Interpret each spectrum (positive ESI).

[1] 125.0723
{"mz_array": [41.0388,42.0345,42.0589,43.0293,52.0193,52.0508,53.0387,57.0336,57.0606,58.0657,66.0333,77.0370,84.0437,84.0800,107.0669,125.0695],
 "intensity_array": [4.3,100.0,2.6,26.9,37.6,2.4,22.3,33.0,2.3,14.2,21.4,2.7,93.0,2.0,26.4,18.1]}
Composition C6H9N2O+; not identified further.
Peaks: 125.0695 = precursor; 84.0437 = C4H6NO+; 66.0333 = C4H4N+; 58.0657 = C3H8N+; 57.0336 = C3H5O+; 53.0387 = C4H5+; 42.0345 = C2H4N+; 41.0388 = C3H5+

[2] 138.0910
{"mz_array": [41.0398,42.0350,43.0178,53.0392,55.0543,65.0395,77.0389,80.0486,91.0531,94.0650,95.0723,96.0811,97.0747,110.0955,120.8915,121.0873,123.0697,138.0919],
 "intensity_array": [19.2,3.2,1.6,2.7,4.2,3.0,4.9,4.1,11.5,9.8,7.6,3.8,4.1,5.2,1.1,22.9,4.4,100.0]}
Composition C8H12NO+; not identified further.
Structure candidates for C8H12NO [M]+, most likely first: 25% 1-hydroxy-3,4,5-trimethylpyridin-1-ium, Cc1c[n+](O)cc(C)c1C; 14% 1-hydroxy-2,3,6-trimethylpyridin-1-ium, Cc1ccc(C)[n+](O)c1C; 61% none of these
Peaks: 138.0919 = precursor; 121.0873 = C8H11N+•; 110.0955 = C7H12N+; 96.0811 = C6H10N+; 94.0650 = C6H8N+; 91.0531 = C7H7+; 80.0486 = C5H6N+; 77.0389 = C6H5+; 65.0395 = C5H5+; 55.0543 = C4H7+; 53.0392 = C4H5+; 43.0178 = C2H3O+

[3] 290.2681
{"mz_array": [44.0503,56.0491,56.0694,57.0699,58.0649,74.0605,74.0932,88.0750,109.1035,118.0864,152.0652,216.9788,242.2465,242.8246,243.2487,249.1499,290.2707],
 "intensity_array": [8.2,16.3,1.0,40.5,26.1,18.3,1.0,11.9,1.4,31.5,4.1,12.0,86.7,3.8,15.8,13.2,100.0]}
Composition C16H36NO3+; not identified further. Likely class: Organonitrogen compounds.
Structure candidates for C16H35NO3 [M+H]+, most likely first: 51% N,N-bis(2-hydroxyethyl)dodecan-1-amine oxide, CCCCCCCCCCCC[N+]([O-])(CCO)CCO; 49% none of these
Peaks: 290.2707 = precursor; 242.2465 = C15H32NO+; 118.0864 = C5H12NO2+; 88.0750 = C4H10NO+; 74.0605 = C3H8NO+; 58.0649 = C3H8N+; 57.0699 = C4H9+; 56.0491 = C3H6N+; 44.0503 = C2H6N+

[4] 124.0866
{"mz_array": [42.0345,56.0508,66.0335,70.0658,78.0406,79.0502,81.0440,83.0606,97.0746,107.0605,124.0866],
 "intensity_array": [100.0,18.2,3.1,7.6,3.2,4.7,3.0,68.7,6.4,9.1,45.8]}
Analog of 2,3,5-Trimethylpyrazine (Cc1cnc(C)c(C)n1); mass difference +0.9952, +N -CH. 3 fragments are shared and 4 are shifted. Formula C6H9N3, [M+H]+. The link is tentative.
Peaks: 124.0866 = precursor; 107.0605 = C6H7N2+; 83.0606 = C4H7N2+; 81.0440 = C4H5N2+; 66.0335 = C4H4N+; 42.0345 = C2H4N+

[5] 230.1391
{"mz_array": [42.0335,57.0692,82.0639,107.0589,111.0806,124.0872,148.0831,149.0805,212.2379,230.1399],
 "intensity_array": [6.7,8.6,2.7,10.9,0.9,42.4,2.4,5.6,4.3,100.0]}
Composition C12H16N5+; not identified further. Likely class: Diazines.
Peaks: 230.1399 = precursor; 124.0872 = C6H10N3+; 82.0639 = C5H8N+; 57.0692 = C4H9+; 42.0335 = C2H4N+

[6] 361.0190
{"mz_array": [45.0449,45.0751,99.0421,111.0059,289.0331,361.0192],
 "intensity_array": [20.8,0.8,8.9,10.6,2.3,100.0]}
Not annotated.

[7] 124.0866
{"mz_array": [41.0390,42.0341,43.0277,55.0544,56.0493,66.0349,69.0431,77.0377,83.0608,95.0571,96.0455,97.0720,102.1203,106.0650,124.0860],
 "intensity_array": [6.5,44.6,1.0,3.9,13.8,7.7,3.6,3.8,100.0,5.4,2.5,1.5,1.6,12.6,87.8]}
Composition C6H10N3+; not identified further.
Peaks: 124.0860 = precursor; 83.0608 = C4H7N2+; 56.0493 = C3H6N+; 42.0341 = C2H4N+; 41.0390 = C3H5+

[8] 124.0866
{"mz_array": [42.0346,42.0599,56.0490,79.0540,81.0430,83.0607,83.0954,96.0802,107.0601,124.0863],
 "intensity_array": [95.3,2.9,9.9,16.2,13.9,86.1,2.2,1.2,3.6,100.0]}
Composition C6H10N3+; not identified further.
Peaks: 124.0863 = precursor; 83.0607 = C4H7N2+; 56.0490 = C3H6N+; 42.0346 = C2H4N+

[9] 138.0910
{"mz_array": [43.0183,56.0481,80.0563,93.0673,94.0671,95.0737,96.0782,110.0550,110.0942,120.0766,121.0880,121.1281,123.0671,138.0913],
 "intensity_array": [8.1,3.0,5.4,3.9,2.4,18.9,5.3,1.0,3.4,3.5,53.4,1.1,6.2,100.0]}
Composition C8H12NO+; not identified further.
Structure candidates for C8H12NO [M]+, most likely first: 8% 1-hydroxy-2,3,6-trimethylpyridin-1-ium, Cc1ccc(C)[n+](O)c1C; 7% 1-hydroxy-3,4,5-trimethylpyridin-1-ium, Cc1c[n+](O)cc(C)c1C; 6% 1-hydroxy-2,4,5-trimethylpyridin-1-ium, Cc1cc(C)[n+](O)cc1C; 6% 1-hydroxy-2,4,6-trimethylpyridin-1-ium, Cc1cc(C)[n+](O)c(C)c1; 5% 1-hydroxy-2,3,4-trimethylpyridin-1-ium, Cc1cc[n+](O)c(C)c1C; 68% none of these
Peaks: 138.0913 = precursor; 123.0671 = C7H9NO+•; 121.0880 = C8H11N+•; 43.0183 = C2H3O+

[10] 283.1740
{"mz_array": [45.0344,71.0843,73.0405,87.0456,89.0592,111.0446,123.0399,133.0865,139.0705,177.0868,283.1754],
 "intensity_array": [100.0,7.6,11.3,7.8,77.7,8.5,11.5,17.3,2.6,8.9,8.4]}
C12H26O7, seen as [M+H]+; assigned to Hexaethylene glycol, OCCOCCOCCOCCOCCOCCO. Likely class: Organooxygen compounds.
Structure candidates for C12H26O7 [M+H]+, most likely first: 94% Hexaethylene glycol, OCCOCCOCCOCCOCCOCCO; 6% none of these
Peaks: 283.1754 = precursor; 133.0865 = C6H13O3+ from *CCOCCOCCO; 111.0446 = C6H7O2+; 89.0592 = C4H9O2+ from *CCOCCO; 71.0843 = C5H11+; 45.0344 = C2H5O+

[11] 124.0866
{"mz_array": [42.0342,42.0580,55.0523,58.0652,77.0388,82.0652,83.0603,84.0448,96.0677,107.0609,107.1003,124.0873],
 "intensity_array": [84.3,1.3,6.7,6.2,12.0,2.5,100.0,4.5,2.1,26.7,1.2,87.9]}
Composition C6H10N3+; not identified further.
Peaks: 124.0873 = precursor; 107.0609 = C6H7N2+; 83.0603 = C4H7N2+; 58.0652 = C3H8N+; 42.0342 = C2H4N+

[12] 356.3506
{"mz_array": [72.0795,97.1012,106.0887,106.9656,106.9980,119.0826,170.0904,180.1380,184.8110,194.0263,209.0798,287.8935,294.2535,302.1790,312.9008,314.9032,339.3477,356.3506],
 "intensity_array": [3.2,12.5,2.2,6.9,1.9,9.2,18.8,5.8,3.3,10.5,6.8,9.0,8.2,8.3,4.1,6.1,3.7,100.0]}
No annotation.

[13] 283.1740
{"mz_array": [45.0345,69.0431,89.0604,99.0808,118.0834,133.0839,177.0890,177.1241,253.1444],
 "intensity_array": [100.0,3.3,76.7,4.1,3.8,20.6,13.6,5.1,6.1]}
C12H26O7, seen as [M+H]+; assigned to Hexaethylene glycol, OCCOCCOCCOCCOCCOCCO. Likely class: Organooxygen compounds.
Structure candidates for C12H26O7 [M+H]+, most likely first: 96% Hexaethylene glycol, OCCOCCOCCOCCOCCOCCO; 4% none of these
Peaks: 99.0808 = C6H11O+; 89.0604 = C4H9O2+ from *CCOCCO; 45.0345 = C2H5O+

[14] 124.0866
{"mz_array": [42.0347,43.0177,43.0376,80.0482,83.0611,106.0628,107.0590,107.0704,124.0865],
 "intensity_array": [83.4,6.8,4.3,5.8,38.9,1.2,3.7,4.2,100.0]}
Composition C6H10N3+; not identified further.
Peaks: 124.0865 = precursor; 83.0611 = C4H7N2+; 42.0347 = C2H4N+

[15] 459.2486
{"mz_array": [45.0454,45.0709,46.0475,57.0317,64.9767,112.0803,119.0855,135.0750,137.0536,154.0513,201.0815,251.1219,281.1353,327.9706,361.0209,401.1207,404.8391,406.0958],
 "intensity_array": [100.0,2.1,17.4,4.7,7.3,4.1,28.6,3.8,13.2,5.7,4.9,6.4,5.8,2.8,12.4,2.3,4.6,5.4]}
Not annotated.

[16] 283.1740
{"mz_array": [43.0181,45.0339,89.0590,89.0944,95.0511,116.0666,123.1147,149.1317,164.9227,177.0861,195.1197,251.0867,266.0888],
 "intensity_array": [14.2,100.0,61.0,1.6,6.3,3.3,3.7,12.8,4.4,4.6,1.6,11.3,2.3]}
C12H26O7, seen as [M+H]+; assigned to Hexaethylene glycol, OCCOCCOCCOCCOCCOCCO. Likely class: Organooxygen compounds.
Structure candidates for C12H26O7 [M+H]+, most likely first: 92% Hexaethylene glycol, OCCOCCOCCOCCOCCOCCO; 8% none of these
Peaks: 149.1317 = C11H17+; 89.0590 = C4H9O2+ from *CCOCCO; 45.0339 = C2H5O+; 43.0181 = C2H3O+

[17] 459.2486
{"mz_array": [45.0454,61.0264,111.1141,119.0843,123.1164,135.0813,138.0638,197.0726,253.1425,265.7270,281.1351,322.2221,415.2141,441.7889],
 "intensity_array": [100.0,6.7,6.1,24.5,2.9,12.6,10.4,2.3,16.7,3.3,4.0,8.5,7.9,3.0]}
No confident match or formula.

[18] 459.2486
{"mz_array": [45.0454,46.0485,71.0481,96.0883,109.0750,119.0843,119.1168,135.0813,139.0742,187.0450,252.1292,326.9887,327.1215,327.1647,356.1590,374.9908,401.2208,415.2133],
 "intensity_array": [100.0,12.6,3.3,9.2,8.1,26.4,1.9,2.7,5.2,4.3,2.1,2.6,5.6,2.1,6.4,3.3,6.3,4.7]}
No confident match or formula.

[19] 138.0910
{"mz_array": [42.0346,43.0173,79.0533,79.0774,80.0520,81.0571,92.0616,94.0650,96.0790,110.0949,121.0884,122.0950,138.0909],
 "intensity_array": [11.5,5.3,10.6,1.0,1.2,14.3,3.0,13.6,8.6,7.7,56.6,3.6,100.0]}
Composition C8H12NO+; not identified further.
Structure candidates, most likely first: 14% 1-hydroxy-2,3,4-trimethylpyridin-1-ium, Cc1cc[n+](O)c(C)c1C as [M]+; 11% 1-hydroxy-2,3,6-trimethylpyridin-1-ium, Cc1ccc(C)[n+](O)c1C as [M]+; 10% 1-hydroxy-2,4,6-trimethylpyridin-1-ium, Cc1cc(C)[n+](O)c(C)c1 as [M]+; 9% 1-hydroxy-3,4,5-trimethylpyridin-1-ium, Cc1c[n+](O)cc(C)c1C as [M]+; 4% 2,4,5-trimethyl-1-oxidopyridin-1-ium, Cc1cc(C)[n+]([O-])cc1C as [M+H]+; 52% none of these
Peaks: 138.0909 = precursor; 121.0884 = C8H11N+•; 94.0650 = C6H8N+; 79.0533 = C6H7+; 43.0173 = C2H3O+; 42.0346 = C2H4N+

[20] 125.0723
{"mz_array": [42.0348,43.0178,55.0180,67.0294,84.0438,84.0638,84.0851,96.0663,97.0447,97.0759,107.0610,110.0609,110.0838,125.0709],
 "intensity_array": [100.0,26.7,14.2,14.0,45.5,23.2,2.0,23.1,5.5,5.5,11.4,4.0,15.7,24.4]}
Composition C6H9N2O+; not identified further.
Peaks: 125.0709 = precursor; 107.0610 = C6H7N2+; 97.0759 = C5H9N2+; 84.0438 = C4H6NO+; 67.0294 = C3H3N2+; 55.0180 = C3H3O+; 43.0178 = C2H3O+; 42.0348 = C2H4N+

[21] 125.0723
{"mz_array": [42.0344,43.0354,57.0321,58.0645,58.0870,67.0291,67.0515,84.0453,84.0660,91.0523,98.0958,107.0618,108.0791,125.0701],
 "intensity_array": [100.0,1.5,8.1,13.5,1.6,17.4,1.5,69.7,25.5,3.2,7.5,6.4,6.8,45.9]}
Composition C6H9N2O+; not identified further.
Peaks: 125.0701 = precursor; 84.0453 = C4H6NO+; 67.0291 = C3H3N2+; 58.0645 = C3H8N+; 42.0344 = C2H4N+

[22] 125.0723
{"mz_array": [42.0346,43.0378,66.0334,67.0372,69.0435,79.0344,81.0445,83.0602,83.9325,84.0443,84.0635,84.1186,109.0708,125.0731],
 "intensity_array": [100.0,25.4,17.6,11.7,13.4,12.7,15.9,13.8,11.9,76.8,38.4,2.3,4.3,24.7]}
Composition C6H9N2O+; not identified further.
Peaks: 84.0443 = C4H6NO+; 83.0602 = C4H7N2+; 81.0445 = C4H5N2+; 66.0334 = C4H4N+; 42.0346 = C2H4N+

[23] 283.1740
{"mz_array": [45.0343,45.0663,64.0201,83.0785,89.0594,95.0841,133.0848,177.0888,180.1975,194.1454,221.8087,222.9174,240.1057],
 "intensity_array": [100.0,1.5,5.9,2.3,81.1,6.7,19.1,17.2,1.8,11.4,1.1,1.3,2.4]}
C12H26O7, seen as [M+H]+; assigned to Hexaethylene glycol, OCCOCCOCCOCCOCCOCCO.
Structure candidates for C12H26O7 [M+H]+, most likely first: 95% Hexaethylene glycol, OCCOCCOCCOCCOCCOCCO; 5% none of these
Peaks: 133.0848 = C6H13O3+ from *CCOCCOCCO; 89.0594 = C4H9O2+ from *CCOCCO; 45.0343 = C2H5O+

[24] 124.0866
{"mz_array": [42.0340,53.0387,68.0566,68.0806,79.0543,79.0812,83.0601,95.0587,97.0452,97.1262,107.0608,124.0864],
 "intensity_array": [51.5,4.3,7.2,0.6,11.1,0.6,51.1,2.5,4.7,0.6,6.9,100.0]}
Composition C6H10N3+; not identified further.
Peaks: 124.0864 = precursor; 107.0608 = C6H7N2+; 83.0601 = C4H7N2+; 53.0387 = C4H5+; 42.0340 = C2H4N+

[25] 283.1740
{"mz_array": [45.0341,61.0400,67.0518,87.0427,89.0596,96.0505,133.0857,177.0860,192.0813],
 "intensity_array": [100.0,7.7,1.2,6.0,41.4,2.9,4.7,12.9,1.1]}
C12H26O7, seen as [M+H]+; assigned to Hexaethylene glycol, OCCOCCOCCOCCOCCOCCO. Likely class: Organooxygen compounds.
Structure candidates for C12H26O7 [M+H]+, most likely first: 96% Hexaethylene glycol, OCCOCCOCCOCCOCCOCCO; 4% none of these
Peaks: 133.0857 = C6H13O3+ from *CCOCCOCCO; 89.0596 = C4H9O2+ from *CCOCCO; 45.0341 = C2H5O+

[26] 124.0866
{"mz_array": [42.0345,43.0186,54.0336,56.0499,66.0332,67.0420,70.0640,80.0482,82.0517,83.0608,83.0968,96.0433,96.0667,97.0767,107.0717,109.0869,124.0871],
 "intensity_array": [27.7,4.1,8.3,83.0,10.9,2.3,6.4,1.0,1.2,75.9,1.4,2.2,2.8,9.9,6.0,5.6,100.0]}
Composition C6H10N3+; not identified further.
Peaks: 124.0871 = precursor; 97.0767 = C5H9N2+; 83.0608 = C4H7N2+; 70.0640 = C4H8N+; 66.0332 = C4H4N+; 56.0499 = C3H6N+; 54.0336 = C3H4N+; 42.0345 = C2H4N+

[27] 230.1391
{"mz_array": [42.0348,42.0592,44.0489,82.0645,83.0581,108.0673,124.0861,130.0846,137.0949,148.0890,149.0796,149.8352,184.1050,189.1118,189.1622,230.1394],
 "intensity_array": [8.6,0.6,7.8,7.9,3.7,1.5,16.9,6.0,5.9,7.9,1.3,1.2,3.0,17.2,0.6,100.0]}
Composition C12H16N5+; not identified further.
Peaks: 230.1394 = precursor; 189.1118 = C10H13N4+; 137.0949 = C7H11N3+•; 124.0861 = C6H10N3+; 82.0645 = C5H8N+; 44.0489 = C2H6N+; 42.0348 = C2H4N+

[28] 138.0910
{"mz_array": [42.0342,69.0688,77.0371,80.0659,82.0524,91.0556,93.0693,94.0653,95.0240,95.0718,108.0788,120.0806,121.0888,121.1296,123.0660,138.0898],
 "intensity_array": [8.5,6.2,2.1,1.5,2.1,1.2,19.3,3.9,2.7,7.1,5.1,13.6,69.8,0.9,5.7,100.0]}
C8H12NO+; most likely C8H11NO as [M+H]+. No structure assigned.
Structure candidates, most likely first: 25% 2,4,6-Trimethylpyridine 1-oxide, Cc1cc(C)[n+]([O-])c(C)c1 as [M+H]+; 13% 1-hydroxy-2,4,5-trimethylpyridin-1-ium, Cc1cc(C)[n+](O)cc1C as [M]+; 9% 1-hydroxy-2,3,6-trimethylpyridin-1-ium, Cc1ccc(C)[n+](O)c1C as [M]+; 7% 1-hydroxy-2,3,4-trimethylpyridin-1-ium, Cc1cc[n+](O)c(C)c1C as [M]+; 4% 2,3,5-trimethyl-1-oxidopyridin-1-ium, Cc1cc(C)c(C)[n+]([O-])c1 as [M+H]+; 42% none of these
Peaks: 138.0898 = precursor; 121.0888 = C8H11N+•; 120.0806 = C8H10N+; 94.0653 = C6H8N+; 93.0693 = C7H9+; 69.0688 = C5H9+; 42.0342 = C2H4N+

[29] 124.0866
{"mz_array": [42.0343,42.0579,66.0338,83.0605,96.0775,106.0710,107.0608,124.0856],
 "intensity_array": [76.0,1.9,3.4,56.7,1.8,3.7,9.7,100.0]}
Composition C6H10N3+; not identified further.
Peaks: 124.0856 = precursor; 107.0608 = C6H7N2+; 83.0605 = C4H7N2+; 66.0338 = C4H4N+; 42.0343 = C2H4N+

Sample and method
Species: Homo sapiens
Instrument: 6545 Q-TOF LC/MS
Dataset: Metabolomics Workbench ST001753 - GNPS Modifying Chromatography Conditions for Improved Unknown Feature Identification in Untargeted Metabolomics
